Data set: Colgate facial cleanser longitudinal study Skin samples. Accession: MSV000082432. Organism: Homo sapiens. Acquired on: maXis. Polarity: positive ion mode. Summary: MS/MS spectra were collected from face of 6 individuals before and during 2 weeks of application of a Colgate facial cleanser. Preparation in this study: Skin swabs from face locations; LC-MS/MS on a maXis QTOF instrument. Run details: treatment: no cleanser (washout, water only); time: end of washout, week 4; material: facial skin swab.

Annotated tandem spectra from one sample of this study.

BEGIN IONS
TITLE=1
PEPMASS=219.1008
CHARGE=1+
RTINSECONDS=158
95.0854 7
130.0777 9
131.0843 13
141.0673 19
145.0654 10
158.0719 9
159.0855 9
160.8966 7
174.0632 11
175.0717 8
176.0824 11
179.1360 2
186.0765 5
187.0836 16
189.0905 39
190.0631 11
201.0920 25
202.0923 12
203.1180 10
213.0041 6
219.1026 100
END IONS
The ion is C13H15O3+. (p = 0.99).
Possible structures for C13H16O4 [M+H-H2O]+ (probability): 18% CC(=O)c1ccc2c(c1)C(O)C(C(C)(C)O)O2; 82% other
Fragment ions: 95.0854 C7H11+ (loss of C6H4O3); 131.0843 C10H11+ (loss of C3H4O3); 145.0654 C10H9O+ (loss of C3H6O2); 189.0905 C12H13O2+ (loss of CH2O); 201.0920 C13H13O2+ (loss of H2O); 219.1026 C13H15O3+ (precursor)

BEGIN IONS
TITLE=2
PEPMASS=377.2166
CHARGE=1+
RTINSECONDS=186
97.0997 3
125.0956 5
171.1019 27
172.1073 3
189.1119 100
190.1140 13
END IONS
The ion is C18H33O8+. (p = 1.00).
Fragment ions: 125.0956 C8H13O+; 171.1019 C9H15O3+; 189.1119 C9H17O4+ (loss of C9H16O4)

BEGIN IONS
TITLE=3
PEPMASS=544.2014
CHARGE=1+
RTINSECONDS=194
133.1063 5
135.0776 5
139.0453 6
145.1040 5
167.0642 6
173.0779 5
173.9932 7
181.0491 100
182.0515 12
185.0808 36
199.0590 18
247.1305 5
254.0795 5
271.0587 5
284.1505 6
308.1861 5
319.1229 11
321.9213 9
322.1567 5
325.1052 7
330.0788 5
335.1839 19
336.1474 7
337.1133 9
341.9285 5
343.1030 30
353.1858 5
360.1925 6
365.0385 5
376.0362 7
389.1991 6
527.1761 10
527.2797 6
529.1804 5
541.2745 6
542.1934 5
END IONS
The ion is C24H34NO13+. (p = 0.90).
Fragment ions: 181.0491 C9H9O4+; 185.0808 C9H13O4+; 199.0590 C9H11O5+; 247.1305 C15H19O3+; 254.0795 C15H12NO3+; 271.0587 C15H11O5+; 284.1505 C14H22NO5+; 308.1861 C17H26NO4+; 319.1229 C10H23O11+; 335.1839 C19H27O5+; 337.1133 C13H21O10+; 343.1030 C15H19O9+; 527.1761 C24H31O13+ (loss of NH3)

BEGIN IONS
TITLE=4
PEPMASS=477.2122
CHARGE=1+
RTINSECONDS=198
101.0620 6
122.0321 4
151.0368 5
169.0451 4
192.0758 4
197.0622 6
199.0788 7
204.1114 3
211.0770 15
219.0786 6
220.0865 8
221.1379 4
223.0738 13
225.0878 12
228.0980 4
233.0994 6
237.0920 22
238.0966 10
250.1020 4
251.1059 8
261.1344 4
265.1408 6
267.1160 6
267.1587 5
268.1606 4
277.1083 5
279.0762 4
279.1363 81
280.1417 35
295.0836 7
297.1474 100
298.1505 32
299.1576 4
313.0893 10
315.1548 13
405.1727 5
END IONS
C25H33O9+; most likely C25H32O9 as [M+H]+. No structure assigned. (p = 0.96).
Fragment ions: 219.0786 C16H11O+; 223.0738 C15H11O2+; 237.0920 C16H13O2+; 251.1059 C17H15O2+; 265.1408 C15H21O4+; 267.1587 C15H23O4+; 277.1083 C15H17O5+; 279.1363 C19H19O2+ (loss of C6H14O7); 297.1474 C19H21O3+ (loss of C6H12O6); 313.0893 C14H17O8+ (loss of C11H16O)

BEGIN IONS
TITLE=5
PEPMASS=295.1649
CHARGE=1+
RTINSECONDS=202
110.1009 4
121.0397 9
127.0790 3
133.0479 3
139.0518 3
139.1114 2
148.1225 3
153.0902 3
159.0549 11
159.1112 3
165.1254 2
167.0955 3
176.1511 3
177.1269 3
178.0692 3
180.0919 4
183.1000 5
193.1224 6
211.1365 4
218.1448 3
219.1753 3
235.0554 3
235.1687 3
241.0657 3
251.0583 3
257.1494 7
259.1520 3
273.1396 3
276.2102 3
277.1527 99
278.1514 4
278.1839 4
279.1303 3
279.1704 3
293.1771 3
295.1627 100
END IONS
C15H23N2O4+; most likely C15H22N2O4 as [M+H]+. No structure assigned. (p = 0.84).
Fragment ions: 121.0397 C6H5N2O+ (loss of C9H18O3); 159.0549 C9H7N2O+ (loss of C6H16O3); 183.1000 C10H15O3+ (loss of C5H8N2O); 193.1224 C12H17O2+ (loss of C3H6N2O2); 257.1494 C12H21N2O4+ (loss of C3H2); 277.1527 C15H21N2O3+ (loss of H2O); 295.1627 C15H23N2O4+ (precursor)

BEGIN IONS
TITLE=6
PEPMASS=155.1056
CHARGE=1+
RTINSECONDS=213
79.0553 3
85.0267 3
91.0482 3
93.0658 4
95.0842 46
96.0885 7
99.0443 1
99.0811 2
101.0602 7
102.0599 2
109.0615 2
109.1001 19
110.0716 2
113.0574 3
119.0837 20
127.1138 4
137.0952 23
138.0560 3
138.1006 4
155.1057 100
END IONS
C9H15O2+; most likely C9H14O2 as [M+H]+. No structure assigned. (p = 0.98).
Possible structures for C9H14O2 [M+H]+ (probability): 33% Octahydrocoumarin, trans-(-)-, O=C1CCC2CCCCC2O1; 18% 5-pent-1-enyloxolan-2-one, CCCC=CC1CCC(=O)O1; 5% 5-(3-methylbut-1-enyl)oxolan-2-one, CC(C)C=CC1CCC(=O)O1; 3% 5-(2,2-dimethylcyclopropyl)oxolan-2-one, CC1(C)CC1C1CCC(=O)O1; 41% other
Fragment ions: 79.0553 C6H7+ (loss of C3H8O2); 95.0842 C7H11+ (loss of C2H4O2); 99.0811 C6H11O+ (loss of C3H4O); 101.0602 C5H9O2+ (loss of C4H6); 109.1001 C8H13+ (loss of CH2O2); 137.0952 C9H13O+ (loss of H2O); 155.1057 C9H15O2+ (precursor)

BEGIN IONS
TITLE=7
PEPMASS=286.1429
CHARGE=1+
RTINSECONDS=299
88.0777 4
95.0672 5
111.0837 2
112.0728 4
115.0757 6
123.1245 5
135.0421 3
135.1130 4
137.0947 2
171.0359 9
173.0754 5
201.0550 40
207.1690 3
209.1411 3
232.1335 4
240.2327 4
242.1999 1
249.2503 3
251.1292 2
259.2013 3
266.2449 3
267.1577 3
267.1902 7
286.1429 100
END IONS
The ion is C17H20NO3+. Likely class: Benzodioxoles. (p = 0.97).
Fragment ions: 115.0757 C6H11O2+ (loss of C11H9NO); 137.0947 C9H13O+ (loss of C8H7NO2); 201.0550 C12H9O3+ (loss of C5H11N); 232.1335 C14H18NO2+ (loss of C3H2O); 286.1429 C17H20NO3+ (precursor)

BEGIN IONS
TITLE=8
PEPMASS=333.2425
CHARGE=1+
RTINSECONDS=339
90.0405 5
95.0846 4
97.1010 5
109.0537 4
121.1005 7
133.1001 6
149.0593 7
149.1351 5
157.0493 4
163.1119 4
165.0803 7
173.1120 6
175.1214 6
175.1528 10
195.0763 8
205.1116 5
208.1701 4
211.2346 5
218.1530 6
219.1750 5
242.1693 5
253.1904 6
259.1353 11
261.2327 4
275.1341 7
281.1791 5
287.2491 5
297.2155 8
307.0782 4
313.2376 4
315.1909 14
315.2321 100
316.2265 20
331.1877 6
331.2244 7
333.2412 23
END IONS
The ion is C21H33O3+. (p = 0.99).
Possible structures for C21H32O3 [M+H]+ (probability): 10% oxymetholone, CC12CC(=CO)C(=O)CC1CCC1C2CCC2(C)C1CCC2(C)O; 7% 17alpha-hydroxypregnenolone, CC(=O)C1(O)CCC2C3CC=C4CC(O)CCC4(C)C3CCC21C; 7% 5beta-dihydrodeoxycorticosterone, CC12CCC(=O)CC1CCC1C2CCC2(C)C(C(=O)CO)CCC12; 3% CC(=O)C1CCC2C3CCC4(O)CCCCC4(C)C3C(=O)CC12C; 73% other
Fragment ions: 95.0846 C7H11+; 97.1010 C7H13+; 121.1005 C9H13+; 133.1001 C10H13+; 149.0593 C9H9O2+ (loss of C12H24O); 163.1119 C11H15O+ (loss of C10H18O2); 219.1750 C15H23O+ (loss of C6H10O2); 315.2321 C21H31O2+ (loss of H2O); 333.2412 C21H33O3+ (precursor)

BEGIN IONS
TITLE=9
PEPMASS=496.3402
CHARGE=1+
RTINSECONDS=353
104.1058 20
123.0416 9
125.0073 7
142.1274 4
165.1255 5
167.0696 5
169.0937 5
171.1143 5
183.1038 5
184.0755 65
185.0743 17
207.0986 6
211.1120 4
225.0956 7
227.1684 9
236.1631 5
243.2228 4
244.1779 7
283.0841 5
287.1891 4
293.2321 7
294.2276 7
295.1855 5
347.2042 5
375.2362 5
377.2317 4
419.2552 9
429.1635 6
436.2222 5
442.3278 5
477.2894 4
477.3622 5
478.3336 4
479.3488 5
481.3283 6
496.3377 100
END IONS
The ion is C24H51NO7P+. (p = 1.00).
Fragment ions: 104.1058 C5H14NO+; 167.0696 C9H11O3+; 184.0755 C12H10NO+; 211.1120 C15H15O+; 236.1631 C14H22NO2+; 419.2552 C21H40O6P+ (loss of C3H11NO); 442.3278 C21H49NO6P+ (loss of C3H2O); 496.3377 C24H51NO7P+ (precursor)

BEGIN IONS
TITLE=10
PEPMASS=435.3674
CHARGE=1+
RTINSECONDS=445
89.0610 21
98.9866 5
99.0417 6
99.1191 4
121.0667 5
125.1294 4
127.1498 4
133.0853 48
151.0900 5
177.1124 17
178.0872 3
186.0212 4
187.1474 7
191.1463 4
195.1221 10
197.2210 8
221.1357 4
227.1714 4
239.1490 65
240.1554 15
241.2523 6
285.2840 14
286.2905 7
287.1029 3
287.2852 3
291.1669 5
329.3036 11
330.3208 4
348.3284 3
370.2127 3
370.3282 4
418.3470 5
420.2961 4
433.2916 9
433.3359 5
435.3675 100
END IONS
C24H51O6+; most likely C24H50O6 as [M+H]+. No structure assigned. Likely class: Organooxygen compounds. (p = 0.95).
Possible structures for C24H50O6 [M+H]+ (probability): 38% CCCCCCCCCCCCCCOCCOCCOCCOCCOCCO; 16% CCCCCCCOCCOCCOCCOCCOCCOCCCCCCC; 5% CCCCCCCCOCCOCCOCCOCCOCCOCCCCCC; 41% other
Fragment ions: 187.1474 C14H19+; 195.1221 C8H19O5+; 239.1490 C10H23O6+ (loss of C14H28); 241.2523 C16H33O+ (loss of C8H18O5); 329.3036 C20H41O3+ (loss of C4H10O3); 435.3675 C24H51O6+ (precursor)
